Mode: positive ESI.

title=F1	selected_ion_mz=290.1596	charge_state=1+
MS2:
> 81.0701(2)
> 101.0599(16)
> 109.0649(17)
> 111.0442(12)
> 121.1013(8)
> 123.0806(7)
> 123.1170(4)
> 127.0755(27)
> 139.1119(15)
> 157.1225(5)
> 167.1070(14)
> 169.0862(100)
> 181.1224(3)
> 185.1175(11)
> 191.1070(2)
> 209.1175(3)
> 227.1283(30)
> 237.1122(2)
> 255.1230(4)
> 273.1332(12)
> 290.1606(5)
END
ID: Composition C13H24NO6+; not identified further. Estimated probability 0.99. tR 3.9 min.

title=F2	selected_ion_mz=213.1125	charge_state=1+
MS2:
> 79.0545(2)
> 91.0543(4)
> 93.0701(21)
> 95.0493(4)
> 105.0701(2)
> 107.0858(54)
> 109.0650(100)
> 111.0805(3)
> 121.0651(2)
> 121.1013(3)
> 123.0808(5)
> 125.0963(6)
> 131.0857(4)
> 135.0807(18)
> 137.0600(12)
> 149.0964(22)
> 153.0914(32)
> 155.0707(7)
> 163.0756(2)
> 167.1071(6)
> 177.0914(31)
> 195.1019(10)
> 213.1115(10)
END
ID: Main product ions: 153.0914 C9H13O2+, 109.0650 C7H9O+, 107.0858 C8H11+. C11H17O4+; most likely C11H16O4 as [M+H]+. No structure assigned. Estimated probability 0.89. tR 3.9 min.

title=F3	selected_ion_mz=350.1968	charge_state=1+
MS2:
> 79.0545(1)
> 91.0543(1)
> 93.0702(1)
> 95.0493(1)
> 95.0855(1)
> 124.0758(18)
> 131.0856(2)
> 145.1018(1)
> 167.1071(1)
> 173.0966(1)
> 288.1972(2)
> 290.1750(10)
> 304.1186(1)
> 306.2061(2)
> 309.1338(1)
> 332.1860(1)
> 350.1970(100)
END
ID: Best ion formula, uncertain: C19H28NO5+. Estimated probability 0.86. tR 3.9 min.

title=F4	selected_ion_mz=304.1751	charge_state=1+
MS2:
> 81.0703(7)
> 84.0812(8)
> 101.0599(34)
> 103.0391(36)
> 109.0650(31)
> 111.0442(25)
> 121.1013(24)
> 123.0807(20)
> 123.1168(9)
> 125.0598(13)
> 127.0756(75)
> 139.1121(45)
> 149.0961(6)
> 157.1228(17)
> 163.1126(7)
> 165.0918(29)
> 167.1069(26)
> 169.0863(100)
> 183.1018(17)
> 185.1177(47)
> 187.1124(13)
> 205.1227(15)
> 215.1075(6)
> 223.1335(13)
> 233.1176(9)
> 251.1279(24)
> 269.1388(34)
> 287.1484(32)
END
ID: Main product ions: 169.0863 C9H13O3+, 127.0756 C7H11O2+. Composition C14H26NO6+; not identified further. Estimated probability 1.00. tR 3.9 min.

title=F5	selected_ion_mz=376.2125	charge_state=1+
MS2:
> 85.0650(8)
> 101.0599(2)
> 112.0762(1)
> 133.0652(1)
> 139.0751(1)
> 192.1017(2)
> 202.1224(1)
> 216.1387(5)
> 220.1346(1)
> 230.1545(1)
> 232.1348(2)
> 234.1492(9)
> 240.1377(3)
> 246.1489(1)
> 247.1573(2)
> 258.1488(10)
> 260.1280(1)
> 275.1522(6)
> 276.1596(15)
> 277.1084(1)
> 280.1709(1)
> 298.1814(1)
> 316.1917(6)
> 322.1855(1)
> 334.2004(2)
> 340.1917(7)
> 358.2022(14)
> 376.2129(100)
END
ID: Fragment formulas: 358.2022 C21H28NO4+, 276.1596 C16H22NO3+. Composition C21H30NO5+; not identified further. Estimated probability 0.97. tR 4.0 min.

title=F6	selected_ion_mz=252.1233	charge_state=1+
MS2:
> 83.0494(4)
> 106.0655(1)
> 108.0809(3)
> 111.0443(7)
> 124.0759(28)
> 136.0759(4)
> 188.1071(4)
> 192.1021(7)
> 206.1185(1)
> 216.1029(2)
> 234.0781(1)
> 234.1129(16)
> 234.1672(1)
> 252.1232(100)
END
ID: Fragment formulas: 234.1129 C13H16NO3+, 124.0759 C7H10NO+, 111.0443 C6H7O2+. Composition C13H18NO4+; not identified further. Estimated probability 1.00. tR 4.0 min.

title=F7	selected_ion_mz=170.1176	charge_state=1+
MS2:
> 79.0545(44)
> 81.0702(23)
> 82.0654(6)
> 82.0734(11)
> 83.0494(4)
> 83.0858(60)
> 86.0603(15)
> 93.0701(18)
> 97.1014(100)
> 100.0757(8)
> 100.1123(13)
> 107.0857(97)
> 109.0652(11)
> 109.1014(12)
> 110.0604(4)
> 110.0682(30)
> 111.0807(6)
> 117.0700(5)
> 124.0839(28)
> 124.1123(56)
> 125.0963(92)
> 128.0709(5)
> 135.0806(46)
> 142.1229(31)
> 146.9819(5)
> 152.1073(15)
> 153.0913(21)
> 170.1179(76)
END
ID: Peaks explained: 125.0963 C8H13O+, 107.0857 C8H11+, 97.1014 C7H13+. Composition C9H16NO2+; not identified further. Estimated probability 1.00. tR 4.1 min.
Possible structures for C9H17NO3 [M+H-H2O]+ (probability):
- 9-amino-9-oxononanoic acid, NC(=O)CCCCCCCC(=O)O (10%)
- not listed (90%)

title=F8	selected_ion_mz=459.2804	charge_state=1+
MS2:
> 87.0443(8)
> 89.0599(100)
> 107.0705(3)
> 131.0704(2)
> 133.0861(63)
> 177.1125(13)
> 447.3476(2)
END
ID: Main product ions: 133.0861 C6H13O3+, 89.0599 C4H9O2+. [M+H]+ of C20H42O11: decaethylene glycol, OCCOCCOCCOCCOCCOCCOCCOCCOCCOCCO. Likely class: Organooxygen compounds. Estimated probability 0.92. tR 4.1 min.
Possible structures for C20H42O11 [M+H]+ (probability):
- decaethylene glycol, OCCOCCOCCOCCOCCOCCOCCOCCOCCOCCO (92%)
- not listed (8%)

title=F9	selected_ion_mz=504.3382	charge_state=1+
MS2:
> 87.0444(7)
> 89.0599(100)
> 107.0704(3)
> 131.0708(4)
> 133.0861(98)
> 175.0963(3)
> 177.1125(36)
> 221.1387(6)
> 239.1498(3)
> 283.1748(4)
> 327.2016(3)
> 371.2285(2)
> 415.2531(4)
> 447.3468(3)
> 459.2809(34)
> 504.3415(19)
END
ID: C22H50NO11+; most likely C22H46O11 as [M+NH4]+. No structure assigned. Likely class: Organooxygen compounds. Estimated probability 0.94. tR 4.1 min.
Possible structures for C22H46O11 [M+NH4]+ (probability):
- CCOCCOCCOCCOCCOCCOCCOCCOCCOCCOCCO (56%)
- OCCOCCOCCOCCOCCCCOCCOCCOCCOCCOCCO (3%)
- not listed (41%)

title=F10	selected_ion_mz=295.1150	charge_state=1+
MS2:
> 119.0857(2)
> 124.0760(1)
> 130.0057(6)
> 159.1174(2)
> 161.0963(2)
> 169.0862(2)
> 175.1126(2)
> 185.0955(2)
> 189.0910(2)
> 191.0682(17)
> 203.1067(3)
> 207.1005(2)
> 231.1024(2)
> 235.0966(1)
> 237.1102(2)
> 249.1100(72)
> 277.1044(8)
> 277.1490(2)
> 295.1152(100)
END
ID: Composition C13H20NaO6+; not identified further. This ion alone may not settle the call. Estimated probability 0.98. tR 4.1 min.

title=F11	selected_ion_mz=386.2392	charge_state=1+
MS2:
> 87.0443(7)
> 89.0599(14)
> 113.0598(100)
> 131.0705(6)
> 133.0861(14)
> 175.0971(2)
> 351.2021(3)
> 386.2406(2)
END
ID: Peaks explained: 133.0861 C6H13O3+, 131.0705 C6H11O3+, 113.0598 C6H9O2+, 89.0599 C4H9O2+, 87.0443 C4H7O2+. C16H36NO9+; most likely C16H32O9 as [M+NH4]+. No structure assigned. Estimated probability 0.95. tR 4.1 min.

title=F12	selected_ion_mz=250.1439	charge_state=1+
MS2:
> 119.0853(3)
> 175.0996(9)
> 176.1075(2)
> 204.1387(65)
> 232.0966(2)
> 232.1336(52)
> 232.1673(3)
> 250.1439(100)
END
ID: Composition C14H20NO3+; not identified further. Estimated probability 1.00. tR 4.1 min.

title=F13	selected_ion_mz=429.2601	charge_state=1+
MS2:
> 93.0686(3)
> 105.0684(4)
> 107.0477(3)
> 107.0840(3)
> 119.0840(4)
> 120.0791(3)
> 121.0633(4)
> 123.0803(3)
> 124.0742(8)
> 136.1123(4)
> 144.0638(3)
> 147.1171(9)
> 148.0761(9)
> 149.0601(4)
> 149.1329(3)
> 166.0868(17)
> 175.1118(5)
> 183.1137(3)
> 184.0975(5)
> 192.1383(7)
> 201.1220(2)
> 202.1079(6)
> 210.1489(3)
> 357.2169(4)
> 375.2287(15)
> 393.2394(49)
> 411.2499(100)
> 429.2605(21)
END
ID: C21H37N2O7+; most likely C21H36N2O7 as [M+H]+. No structure assigned. Estimated probability 0.98. tR 4.1 min.

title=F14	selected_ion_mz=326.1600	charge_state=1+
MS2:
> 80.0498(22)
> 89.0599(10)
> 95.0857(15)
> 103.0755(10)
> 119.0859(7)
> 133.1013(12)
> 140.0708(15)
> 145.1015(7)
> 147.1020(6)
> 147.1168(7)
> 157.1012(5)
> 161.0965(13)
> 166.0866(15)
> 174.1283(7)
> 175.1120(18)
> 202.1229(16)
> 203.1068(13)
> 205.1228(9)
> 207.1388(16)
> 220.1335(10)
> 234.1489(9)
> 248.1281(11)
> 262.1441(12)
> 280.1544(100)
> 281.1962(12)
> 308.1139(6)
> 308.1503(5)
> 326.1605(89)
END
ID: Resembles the [M+H]+ spectrum of 3-Pyrrolidineacetic acid, 2-carboxy-4-[(1Z,3E,5R)-5-carboxy-1-methyl-1,3-hexadien-1-yl]-, (2S,3S,4S)- (CC(=CC=CC(C)C(=O)O)C1CNC(C(=O)O)C1CC(=O)O, m/z 312.1442); the precursor differs by +CH2. Ion C16H24NO6+, neutral C16H23NO6. Reads as one more CH2 (methylated form or homolog). The formula is firmer than the structure. tR 4.1 min.

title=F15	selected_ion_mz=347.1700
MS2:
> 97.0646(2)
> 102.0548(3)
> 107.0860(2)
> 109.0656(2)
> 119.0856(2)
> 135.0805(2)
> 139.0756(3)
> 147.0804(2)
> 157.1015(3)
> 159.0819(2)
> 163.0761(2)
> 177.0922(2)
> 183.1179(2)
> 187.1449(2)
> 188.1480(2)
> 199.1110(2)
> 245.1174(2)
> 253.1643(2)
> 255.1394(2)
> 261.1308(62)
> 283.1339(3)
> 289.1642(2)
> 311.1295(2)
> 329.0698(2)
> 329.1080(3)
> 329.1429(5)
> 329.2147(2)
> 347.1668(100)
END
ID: No annotation. tR 4.2 min.

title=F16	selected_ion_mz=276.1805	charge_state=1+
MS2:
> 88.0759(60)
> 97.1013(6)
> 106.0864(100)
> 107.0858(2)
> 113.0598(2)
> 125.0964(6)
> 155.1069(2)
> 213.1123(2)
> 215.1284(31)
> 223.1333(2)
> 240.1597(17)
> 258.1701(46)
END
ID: Main product ions: 258.1701 C13H24NO4+, 215.1284 C11H19O4+, 106.0864 C4H12NO2+, 88.0759 C4H10NO+. C13H26NO5+; most likely C13H25NO5 as [M+H]+. No structure assigned. Estimated probability 1.00. tR 4.2 min.
Possible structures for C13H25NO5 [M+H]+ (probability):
- O=C(O)CCCCCCCC(=O)OCCNCCO (in silico) (19%)
- O=C(O)CCCCCCCC(=O)N(CCO)CCO (in silico) (5%)
- not listed (76%)

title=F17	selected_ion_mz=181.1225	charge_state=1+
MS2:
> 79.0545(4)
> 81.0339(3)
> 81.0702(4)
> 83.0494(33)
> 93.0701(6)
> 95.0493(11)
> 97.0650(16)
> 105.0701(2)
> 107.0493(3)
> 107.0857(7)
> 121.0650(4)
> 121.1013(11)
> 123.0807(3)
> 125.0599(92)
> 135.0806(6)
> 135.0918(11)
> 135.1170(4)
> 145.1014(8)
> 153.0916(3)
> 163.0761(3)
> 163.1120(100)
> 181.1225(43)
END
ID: C11H17O2+; most likely C11H16O2 as [M+H]+. No structure assigned. Estimated probability 0.95. tR 4.2 min.
Possible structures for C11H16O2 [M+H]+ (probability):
- 3-methyl-1-(7-oxabicyclo[2.2.1]heptan-2-yl)but-2-en-1-one, CC(C)=CC(=O)C1CC2CCC1O2 (10%)
- 2,2-dimethyl-5,6,7,8-tetrahydro-3H-chromen-4-one, CC1(C)CC(=O)C2=C(CCCC2)O1 (6%)
- CC(C)=CC(=O)CC1CCCC1=O (in silico) (3%)
- not listed (81%)

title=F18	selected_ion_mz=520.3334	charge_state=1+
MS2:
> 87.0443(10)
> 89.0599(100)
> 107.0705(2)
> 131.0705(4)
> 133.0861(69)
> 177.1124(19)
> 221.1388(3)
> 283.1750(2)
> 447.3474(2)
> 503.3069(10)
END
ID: Fragment formulas: 177.1124 C8H17O4+, 133.0861 C6H13O3+, 89.0599 C4H9O2+. [M+NH4]+, C22H46O12, C(COCCOCCOCCOCCOCCOCCOCCO)OCCOCCOCCO, undecaethylene glycol [level 2]. Compound class: Organooxygen compounds. tR 4.2 min.

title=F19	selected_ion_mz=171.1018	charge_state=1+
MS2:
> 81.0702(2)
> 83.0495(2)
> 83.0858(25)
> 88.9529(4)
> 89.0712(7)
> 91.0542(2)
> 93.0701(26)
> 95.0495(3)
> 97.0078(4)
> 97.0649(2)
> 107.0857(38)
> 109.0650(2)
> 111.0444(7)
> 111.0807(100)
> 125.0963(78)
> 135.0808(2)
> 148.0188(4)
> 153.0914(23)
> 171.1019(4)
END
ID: Fragments: 153.0914 C9H13O2+, 125.0963 C8H13O+, 111.0807 C7H11O+, 107.0857 C8H11+, 93.0701 C7H9+, 83.0858 C6H11+. C9H15O3+; most likely C9H14O3 as [M+H]+. No structure assigned. Estimated probability 0.87. tR 4.2 min.

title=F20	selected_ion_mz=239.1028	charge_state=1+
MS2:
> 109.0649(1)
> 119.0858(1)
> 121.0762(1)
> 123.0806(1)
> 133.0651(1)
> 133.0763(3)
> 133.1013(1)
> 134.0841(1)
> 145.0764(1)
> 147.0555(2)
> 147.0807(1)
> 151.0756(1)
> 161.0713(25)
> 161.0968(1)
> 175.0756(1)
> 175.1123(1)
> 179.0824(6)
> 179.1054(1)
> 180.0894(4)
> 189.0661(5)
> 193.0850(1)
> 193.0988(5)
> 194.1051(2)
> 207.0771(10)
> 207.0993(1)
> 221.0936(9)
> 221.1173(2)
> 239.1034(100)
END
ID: C11H15N2O4+; most likely C11H14N2O4 as [M+H]+. No structure assigned. Estimated probability 0.98. tR 4.2 min.
Possible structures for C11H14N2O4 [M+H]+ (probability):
- 3-[5-(3-methoxy-3-oxopropyl)pyrazin-2-yl]propanoic acid, COC(=O)CCc1cnc(CCC(=O)O)cn1 (17%)
- not listed (83%)

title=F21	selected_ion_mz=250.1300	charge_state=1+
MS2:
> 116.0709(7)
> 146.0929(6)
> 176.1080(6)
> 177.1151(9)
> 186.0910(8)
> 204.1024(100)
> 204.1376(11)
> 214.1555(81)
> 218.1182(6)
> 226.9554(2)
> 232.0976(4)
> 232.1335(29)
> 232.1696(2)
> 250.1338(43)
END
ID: Not annotated. tR 4.2 min.

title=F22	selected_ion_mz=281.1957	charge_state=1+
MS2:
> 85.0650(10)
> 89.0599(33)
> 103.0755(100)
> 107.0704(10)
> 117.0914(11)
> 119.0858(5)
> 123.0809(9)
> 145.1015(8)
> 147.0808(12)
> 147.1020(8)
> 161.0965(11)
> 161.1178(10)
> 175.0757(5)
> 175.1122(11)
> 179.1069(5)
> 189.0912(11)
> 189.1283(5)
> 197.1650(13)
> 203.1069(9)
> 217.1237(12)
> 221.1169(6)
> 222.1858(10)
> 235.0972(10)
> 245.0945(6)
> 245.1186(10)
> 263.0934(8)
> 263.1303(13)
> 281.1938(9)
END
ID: C13H29O6+; most likely C13H28O6 as [M+H]+. No structure assigned. Likely class: Organooxygen compounds. Estimated probability 0.95. tR 4.2 min.

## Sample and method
Organism or sample type: Pseudo-nitzschia multiseries
Mass spectrometer: Q-Exactive
Extract: unfiltered
Material: culture dissolved organic matter
Study: Pseudonitzschia Metabolomes
